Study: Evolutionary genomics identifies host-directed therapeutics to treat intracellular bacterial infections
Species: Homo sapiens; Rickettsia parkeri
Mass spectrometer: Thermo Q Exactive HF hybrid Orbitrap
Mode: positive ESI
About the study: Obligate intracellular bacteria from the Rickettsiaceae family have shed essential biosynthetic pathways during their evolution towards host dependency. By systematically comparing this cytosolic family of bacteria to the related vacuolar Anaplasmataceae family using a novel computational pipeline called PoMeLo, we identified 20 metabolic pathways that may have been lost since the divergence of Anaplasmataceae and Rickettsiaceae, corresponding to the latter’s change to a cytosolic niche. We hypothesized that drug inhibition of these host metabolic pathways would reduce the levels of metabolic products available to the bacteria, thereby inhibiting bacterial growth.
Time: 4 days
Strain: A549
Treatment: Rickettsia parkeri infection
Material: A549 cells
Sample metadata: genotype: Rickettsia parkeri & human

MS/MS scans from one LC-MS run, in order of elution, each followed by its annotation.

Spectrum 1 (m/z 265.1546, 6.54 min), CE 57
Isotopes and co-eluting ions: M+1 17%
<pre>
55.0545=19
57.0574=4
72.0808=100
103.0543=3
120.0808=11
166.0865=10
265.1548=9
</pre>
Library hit: Valylphenylalanine; C14H20N2O3; [M+H]+; CC(C)C(N)C(=O)NC(Cc1ccccc1)C(=O)O.
Annotated peaks: 265.1548 C14H21N2O3+ precursor; 166.0865 C9H12NO2+ from *NC(Cc1ccccc1)C(=O)O; 120.0808 C8H10N+ phenylalanine immonium; 103.0543 C8H7+; 72.0808 C4H10N+ valine immonium; 55.0545 C4H7+

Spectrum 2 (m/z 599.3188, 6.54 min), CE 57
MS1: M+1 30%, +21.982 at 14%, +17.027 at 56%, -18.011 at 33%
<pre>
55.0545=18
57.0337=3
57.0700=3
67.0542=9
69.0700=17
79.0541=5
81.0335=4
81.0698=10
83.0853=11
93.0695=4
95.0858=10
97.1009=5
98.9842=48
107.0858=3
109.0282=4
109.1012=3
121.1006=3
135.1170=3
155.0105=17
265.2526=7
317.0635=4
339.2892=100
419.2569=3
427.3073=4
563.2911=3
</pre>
[M+H]+ of LPI 18:1, C27H51O12P.
Annotated peaks: 339.2892 C21H39O3+; 265.2526 C18H33O+; 155.0105 C3H8O5P+; 98.9842 H4O4P+; 97.1009 C7H13+; 95.0858 C7H11+; 93.0695 C7H9+; 83.0853 C6H11+; 81.0698 C6H9+; 81.0335 C5H5O+; 79.0541 C6H7+; 69.0700 C5H9+; 67.0542 C5H7+; 55.0545 C4H7+

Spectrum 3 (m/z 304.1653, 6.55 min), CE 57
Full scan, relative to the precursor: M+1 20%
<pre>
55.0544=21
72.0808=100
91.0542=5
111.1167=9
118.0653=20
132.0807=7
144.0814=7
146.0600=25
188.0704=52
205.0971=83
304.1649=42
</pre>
C16H21N3O3, [M+H]+: Val-trp or an isomer (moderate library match). CC(C)C(N)C(=O)NC(Cc1c[nH]c2ccccc12)C(=O)O.
Annotated peaks: 304.1649 C16H22N3O3+ precursor; 205.0971 C11H13N2O2+ (loss of C5H9NO); 188.0704 C11H10NO2+; 146.0600 C9H8NO+; 144.0814 C10H10N+; 132.0807 C9H10N+; 72.0808 C4H10N+; 55.0544 C4H7+

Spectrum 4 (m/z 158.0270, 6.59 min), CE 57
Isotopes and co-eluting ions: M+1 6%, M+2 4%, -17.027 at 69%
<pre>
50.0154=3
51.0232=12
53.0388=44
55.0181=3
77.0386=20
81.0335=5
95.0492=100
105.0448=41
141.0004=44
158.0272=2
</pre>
Neutral formula C6H7NO2S ([M+H]+); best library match Benzenesulfonamide, SMILES N=S(=O)(O)c1ccccc1.
Annotated peaks: 158.0272 C6H8NO2S+ precursor; 141.0004 C6H5O2S+ (loss of NH3); 95.0492 C6H7O+ (loss of HNOS); 81.0335 C5H5O+ (loss of CH3NOS); 77.0386 C6H5+ phenyl; 55.0181 C3H3O+; 53.0388 C4H5+; 51.0232 C4H3+

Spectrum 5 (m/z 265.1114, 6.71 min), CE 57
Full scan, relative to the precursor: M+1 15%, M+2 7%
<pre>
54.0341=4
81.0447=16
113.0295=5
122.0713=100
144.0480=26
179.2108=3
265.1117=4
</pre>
Thiamine, C12H17N4OS, [M]+, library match (level 2). SMILES Cc1ncc(C[n+]2csc(CCO)c2C)c(=N)[nH]1.
Annotated peaks: 265.1117 C12H17N4OS+ precursor; 144.0480 C6H10NOS+; 122.0713 C6H8N3+ from *Cc1cnc(C)[nH]c1=N; 81.0447 C4H5N2+; 54.0341 C3H4N+

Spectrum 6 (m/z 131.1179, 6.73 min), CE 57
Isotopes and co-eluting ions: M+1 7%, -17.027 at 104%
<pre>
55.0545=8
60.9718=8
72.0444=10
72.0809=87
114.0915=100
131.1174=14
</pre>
C6H14N2O, seen as [M+H]+; assigned to N-acetylputrescine, CC(=O)NCCCCN. Class: Carboximidic acids and derivatives.
Annotated peaks: 131.1174 C6H15N2O+ precursor; 114.0915 C6H12NO+ (loss of NH3); 72.0809 C4H10N+ from *CCCCN; 72.0444 C3H6NO+ (loss of C3H9N); 55.0545 C4H7+ (loss of C2H8N2O)
Ranked candidates for C6H14N2O [M+H]+: 1.00 N-acetylputrescine, CC(=O)NCCCCN; 0.00 not listed

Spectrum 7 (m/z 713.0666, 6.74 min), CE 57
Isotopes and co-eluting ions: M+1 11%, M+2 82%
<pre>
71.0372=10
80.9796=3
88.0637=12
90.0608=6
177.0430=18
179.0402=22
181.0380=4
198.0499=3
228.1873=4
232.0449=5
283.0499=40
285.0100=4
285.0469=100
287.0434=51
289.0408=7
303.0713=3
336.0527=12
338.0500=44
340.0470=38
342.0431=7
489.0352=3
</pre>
Unknown.

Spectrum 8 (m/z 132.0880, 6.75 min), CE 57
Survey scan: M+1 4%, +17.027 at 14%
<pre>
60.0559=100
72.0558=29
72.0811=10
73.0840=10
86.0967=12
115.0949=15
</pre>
C3H10N5O+; most likely C3H9N5O as [M+H]+. No structure assigned.
Ranked candidates for C3H9N5O [M+H]+: 0.44 (diaminomethylideneamino)methylurea, NC(=O)NCN=C(N)N; 0.03 N=C(N)N(CO)C(=N)N (in silico); 0.53 not listed

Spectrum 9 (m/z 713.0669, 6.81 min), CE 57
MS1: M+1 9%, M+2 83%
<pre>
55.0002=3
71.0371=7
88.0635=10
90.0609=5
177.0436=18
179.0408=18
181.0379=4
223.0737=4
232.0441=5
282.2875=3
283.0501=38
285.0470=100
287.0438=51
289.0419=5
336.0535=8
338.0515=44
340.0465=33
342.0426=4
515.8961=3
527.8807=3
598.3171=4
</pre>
Not annotated.

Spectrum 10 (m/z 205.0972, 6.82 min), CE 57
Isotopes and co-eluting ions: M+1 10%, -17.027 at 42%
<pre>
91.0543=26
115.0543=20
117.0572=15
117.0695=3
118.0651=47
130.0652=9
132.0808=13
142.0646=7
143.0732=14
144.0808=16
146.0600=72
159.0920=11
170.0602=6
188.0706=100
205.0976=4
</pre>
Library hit: Tryptophan; C11H12N2O2; [M+H]+; NC(Cc1c[nH]c2ccccc12)C(=O)O.
Annotated peaks: 205.0976 C11H13N2O2+ precursor; 188.0706 C11H10NO2+ (loss of NH3); 170.0602 C11H8NO+ (loss of H2O + NH3); 159.0920 C10H11N2+ tryptophan immonium; 146.0600 C9H8NO+ (loss of C2H5NO); 144.0808 C10H10N+ (loss of CH3NO2); 143.0732 C10H9N+•; 142.0646 C10H8N+ (loss of CH5NO2); 132.0808 C9H10N+ from *Cc1c[nH]c2ccccc12; 130.0652 C9H8N+ indolylmethyl (quinolinium); 118.0651 C8H8N+ from *c1c[nH]c2ccccc12; 117.0572 C8H7N+•; 115.0543 C9H7+ (loss of C2H6N2O2); 91.0543 C7H7+

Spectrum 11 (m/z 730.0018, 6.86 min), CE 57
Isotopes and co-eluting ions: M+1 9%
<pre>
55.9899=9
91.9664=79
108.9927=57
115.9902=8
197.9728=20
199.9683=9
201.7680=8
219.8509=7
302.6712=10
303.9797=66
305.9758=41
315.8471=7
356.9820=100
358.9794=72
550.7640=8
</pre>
No annotation.

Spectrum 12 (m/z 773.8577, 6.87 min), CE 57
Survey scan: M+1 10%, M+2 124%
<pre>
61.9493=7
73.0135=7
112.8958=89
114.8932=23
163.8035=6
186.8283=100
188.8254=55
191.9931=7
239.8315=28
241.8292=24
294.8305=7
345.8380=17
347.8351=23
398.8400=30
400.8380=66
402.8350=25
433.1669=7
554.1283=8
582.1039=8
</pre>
No confident match or formula.

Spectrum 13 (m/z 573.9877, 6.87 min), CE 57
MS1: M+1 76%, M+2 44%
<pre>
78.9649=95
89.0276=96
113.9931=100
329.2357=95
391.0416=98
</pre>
Unknown.

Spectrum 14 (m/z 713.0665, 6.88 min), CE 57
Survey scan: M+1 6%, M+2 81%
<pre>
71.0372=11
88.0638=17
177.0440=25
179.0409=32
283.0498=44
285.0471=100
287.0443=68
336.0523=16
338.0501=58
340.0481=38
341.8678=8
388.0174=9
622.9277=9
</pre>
No confident match or formula.

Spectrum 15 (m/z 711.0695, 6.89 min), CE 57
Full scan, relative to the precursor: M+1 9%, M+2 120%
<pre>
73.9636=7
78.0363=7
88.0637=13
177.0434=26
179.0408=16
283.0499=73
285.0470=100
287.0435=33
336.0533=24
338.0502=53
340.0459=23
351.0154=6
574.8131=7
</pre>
Unknown.

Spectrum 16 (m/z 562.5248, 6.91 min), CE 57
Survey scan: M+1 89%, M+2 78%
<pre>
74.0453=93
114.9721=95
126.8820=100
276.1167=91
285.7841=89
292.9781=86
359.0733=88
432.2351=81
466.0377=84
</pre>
No confident match or formula.

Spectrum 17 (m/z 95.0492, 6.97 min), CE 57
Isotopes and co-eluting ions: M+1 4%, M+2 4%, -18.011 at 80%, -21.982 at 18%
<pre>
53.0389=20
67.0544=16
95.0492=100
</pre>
Ion formula C6H7O+; adduct and structure open. Possibly formed in the source.
Annotated peaks: 95.0492 C6H7O+ precursor; 67.0544 C5H7+ (loss of CO); 53.0389 C4H5+ (loss of C2H2O)

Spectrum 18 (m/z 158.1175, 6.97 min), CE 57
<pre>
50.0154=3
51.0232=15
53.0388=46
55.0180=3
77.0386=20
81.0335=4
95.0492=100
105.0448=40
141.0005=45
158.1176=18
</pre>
Ion formula C8H16NO2+; adduct and structure open.
Annotated peaks: 158.1176 C8H16NO2+ precursor; 95.0492 C6H7O+ (loss of C2H9NO); 81.0335 C5H5O+ (loss of C3H11NO); 77.0386 C6H5+ (loss of C2H11NO2); 53.0388 C4H5+; 51.0232 C4H3+

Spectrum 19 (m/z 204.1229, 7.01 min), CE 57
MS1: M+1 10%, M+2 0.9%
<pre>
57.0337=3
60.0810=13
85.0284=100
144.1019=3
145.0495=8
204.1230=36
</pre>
C9H17NO4, seen as [M+H]+. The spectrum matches Acetylcarnitine, CC(=O)OC(CC(=O)[O-])C[N+](C)(C)C (MSI level 2).
Annotated peaks: 204.1230 C9H18NO4+ precursor; 145.0495 C6H9O4+ (loss of C3H9N); 144.1019 C7H14NO2+ (loss of C2H4O2); 85.0284 C4H5O2+ acylcarnitine marker; 60.0810 C3H10N+ protonated trimethylamine; 57.0337 C3H5O+

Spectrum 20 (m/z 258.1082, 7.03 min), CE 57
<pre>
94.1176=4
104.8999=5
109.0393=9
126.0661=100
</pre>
Ion formula C10H16N3O5+; adduct and structure open.
Annotated peaks: 126.0661 C5H8N3O+; 109.0393 C5H5N2O+
Ranked candidates for C10H15N3O5 [M+H]+: 0.11 5-Methylcytidine, Cc1cn(C2OC(CO)C(O)C2O)c(=O)nc1N; 0.89 not listed

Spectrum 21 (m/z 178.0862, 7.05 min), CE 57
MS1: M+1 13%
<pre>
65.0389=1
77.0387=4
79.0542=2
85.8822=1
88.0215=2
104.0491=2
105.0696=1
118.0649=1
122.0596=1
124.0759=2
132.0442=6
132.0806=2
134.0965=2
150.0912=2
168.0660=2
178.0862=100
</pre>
Ion formula C10H12NO2+; adduct and structure open.
Annotated peaks: 178.0862 C10H12NO2+ precursor; 150.0912 C9H12NO+ (loss of CO); 134.0965 C9H12N+ (loss of CO2); 132.0806 C9H10N+ (loss of CH2O2); 132.0442 C8H6NO+ (loss of C2H6O); 124.0759 C7H10NO+ (loss of C3H2O); 122.0596 C7H8NO+ (loss of C3H4O); 118.0649 C8H8N+ (loss of C2H4O2); 105.0696 C8H9+ (loss of C2H3NO2); 104.0491 C7H6N+ (loss of C3H6O2); 79.0542 C6H7+ (loss of C4H5NO2); 77.0387 C6H5+; 65.0389 C5H5+

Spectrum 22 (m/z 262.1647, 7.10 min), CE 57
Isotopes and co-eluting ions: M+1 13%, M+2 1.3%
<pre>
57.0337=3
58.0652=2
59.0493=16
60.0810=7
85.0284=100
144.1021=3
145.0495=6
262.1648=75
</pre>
Fragments are those of a acylcarnitine. Mass fits CAR 5:0;O, C12H23NO5, as [M+H]+.
Annotated peaks: 262.1648 C12H24NO5+ precursor; 145.0495 C6H9O4+; 85.0284 C4H5O2+; 60.0810 C3H10N+; 59.0493 C3H7O+
